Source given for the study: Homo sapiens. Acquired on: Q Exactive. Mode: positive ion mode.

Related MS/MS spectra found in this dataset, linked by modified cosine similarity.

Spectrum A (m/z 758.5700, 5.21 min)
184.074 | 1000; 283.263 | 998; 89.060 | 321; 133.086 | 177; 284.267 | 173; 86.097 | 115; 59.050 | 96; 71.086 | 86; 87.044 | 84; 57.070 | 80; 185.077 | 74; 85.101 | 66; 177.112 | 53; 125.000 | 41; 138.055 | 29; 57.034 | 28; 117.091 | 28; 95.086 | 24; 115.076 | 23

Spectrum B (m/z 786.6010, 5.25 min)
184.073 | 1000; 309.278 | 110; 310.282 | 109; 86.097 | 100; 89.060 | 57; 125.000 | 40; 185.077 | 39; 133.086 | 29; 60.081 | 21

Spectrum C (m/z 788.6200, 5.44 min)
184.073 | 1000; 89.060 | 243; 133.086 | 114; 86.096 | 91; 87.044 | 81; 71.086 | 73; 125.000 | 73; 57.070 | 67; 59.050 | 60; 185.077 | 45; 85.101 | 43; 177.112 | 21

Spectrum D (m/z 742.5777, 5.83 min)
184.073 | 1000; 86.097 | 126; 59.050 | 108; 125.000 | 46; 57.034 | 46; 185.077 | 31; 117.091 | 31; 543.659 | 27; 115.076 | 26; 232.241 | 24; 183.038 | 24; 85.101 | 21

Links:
A to C: +30.050, +C2H6
B to C: +2.019, +H2
D to C: +46.042, +C2H6O

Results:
C: Fragments are those of a phosphatidylcholine. Mass fits PC 36:1, C44H86NO8P, as [M+H]+. Sum composition; the individual chains are not resolved.
A: Peaks explained: 283.263 C18H35O2+, 184.074 C5H15NO4P+, 86.097 C5H12N+. Fragments are those of a phosphatidylcholine. Mass fits PC 34:2, C42H80NO8P, as [M+H]+. Sum composition; the individual chains are not resolved.
B: [M+H]+ of PC 36:2, C44H84NO8P (rule-based lipid annotation). Sum composition; the individual chains are not resolved.
D: [M+H]+ of PC O-34:3, C42H80NO7P (rule-based lipid annotation).
